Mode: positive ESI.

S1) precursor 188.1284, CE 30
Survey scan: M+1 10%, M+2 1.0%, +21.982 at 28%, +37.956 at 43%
55.055 = 3% C4H7+ loss of C5H11NO3
67.054 = 4% C5H7+ loss of C4H11NO3
79.054 = 5% C6H7+ loss of C3H11NO3
83.086 = 9% C6H11+ loss of C3H7NO3
97.101 = 20% C7H13+ loss of C2H5NO3
107.086 = 23% C8H11+ loss of CH7NO3
124.112 = 16% C8H14N+ loss of CH2O2 + H2O
125.096 = 28% C8H13O+ loss of CH5NO2
135.081 = 17% C9H11O+ loss of 2 H2O + NH3
142.123 = 21% C8H16NO+ loss of CH2O2
152.107 = 6% C9H14NO+ loss of 2 H2O
153.091 = 15% C9H13O2+ loss of H2O + NH3
170.118 = 100% C9H16NO2+ loss of H2O
Interpretation: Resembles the [M+H]+ spectrum of Azelaic acid (O=C(O)CCCCCCCC(=O)O, m/z 189.1121); the precursor differs by +HN -O. Formula C9H17NO3, [M+H]+. Likely change: O replaced by NH (such as acid to amide). Treat the relationship as a lead only. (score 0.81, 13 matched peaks). Retention 29 s.

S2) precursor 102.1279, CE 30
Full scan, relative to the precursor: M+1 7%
56.050 = 2%
58.065 = 8% C3H8N+ loss of C3H8
72.081 = 4% C4H10N+ loss of C2H6
74.097 = 19% C4H12N+ loss of C2H4
102.128 = 100% C6H16N+ (precursor)
Interpretation: Ion C6H16N+, likely [M+H]+ of C6H15N; structure open. Class: Organonitrogen compounds. Retention 24 s.
Possible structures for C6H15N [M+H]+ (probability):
Triethylamine, CCN(CC)CC, p=45%
something else, p=55%

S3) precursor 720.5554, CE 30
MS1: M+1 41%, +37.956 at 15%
57.070 = 20% C4H9+
67.054 = 6% C5H7+
71.086 = 18% C5H11+
81.070 = 8% C6H9+
83.086 = 8% C6H11+
85.101 = 13% C6H13+
95.086 = 13% C7H11+
97.101 = 7% C7H13+
109.102 = 7% C8H13+
123.117 = 4% C9H15+
253.253 = 5% C17H33O+
296.296 = 7% C19H38NO+
579.535 = 100% C37H71O4+ loss of C2H8NO4P
Interpretation: phosphatidylethanolamine; PE 34:0; C39H78NO8P; [M+H]+. Sum composition; the individual chains are not resolved. Retention 41 s.

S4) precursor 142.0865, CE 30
67.008 = 14%
70.065 = 33% C4H8N+ loss of C3H4O2
83.086 = 15% C6H11+ loss of CHNO2
96.053 = 21%
96.081 = 16% C6H10N+ loss of CH2O2
142.087 = 100% C7H12NO2+ (precursor)
Interpretation: Ion formula C7H12NO2+; adduct and structure open. Retention 37 s.
Possible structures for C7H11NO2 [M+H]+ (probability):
2-hydroxy-2,3,5,6,7,8-hexahydropyrrolizin-1-one, O=C1C(O)CN2CCCC12, p=6%
O=CC1CON2CCCC12, p=4%
something else, p=90%

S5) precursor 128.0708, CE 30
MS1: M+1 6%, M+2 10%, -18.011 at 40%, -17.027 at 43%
66.001 = 14%
82.065 = 94% C5H8N+ loss of CH2O2
83.085 = 15%
100.076 = 21% C5H10NO+ loss of CO
110.060 = 22% C6H8NO+ loss of H2O
128.071 = 100% C6H10NO2+ (precursor)
Interpretation: Ion C6H10NO2+, likely [M+H]+ of C6H9NO2; structure open. Retention 31 s.

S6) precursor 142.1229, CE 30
61.015 = 24%
70.065 = 60% C4H8N+ loss of C4H8O
77.874 = 23%
83.085 = 43% C6H11+ loss of C2H5NO
96.081 = 32% C6H10N+ loss of C2H6O
114.091 = 28% C6H12NO+ loss of C2H4
142.123 = 100% C8H16NO+ (precursor)
Interpretation: Ion formula C8H16NO+; adduct and structure open. Retention 36 s.

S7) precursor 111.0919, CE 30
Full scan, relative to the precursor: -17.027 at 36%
55.055 = 1% C4H7+ loss of C2H4N2
68.050 = 6% C4H6N+ loss of C2H5N
70.065 = 10% C4H8N+ loss of C2H3N
83.060 = 2% C4H7N2+ loss of C2H4
84.081 = 2% C5H10N+ loss of HCN
88.882 = 1%
96.068 = 2%
111.092 = 100% C6H11N2+ (precursor)
Interpretation: Ion formula C6H11N2+; adduct and structure open. Retention 48 s.

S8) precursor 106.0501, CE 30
60.045 = 100% C2H6NO+ loss of CH2O2
64.928 = 73%
88.039 = 13% C3H6NO2+ loss of H2O
106.051 = 4% C3H8NO3+ (precursor)
Interpretation: Ion C3H8NO3+, likely [M+H]+ of C3H7NO3; structure open. Class: Carboxylic acids and derivatives. Retention 33 s.
Possible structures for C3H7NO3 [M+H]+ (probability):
SERINE, NC(CO)C(=O)O, p=41%
something else, p=59%

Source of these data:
Source: Arabidopsis thaliana
Mass spectrometer: Thermo Q Exactive HF hybrid Orbitrap
Run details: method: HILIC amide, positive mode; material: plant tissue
Title: Arabidopsis Nit1 knockout metabolomics
Repository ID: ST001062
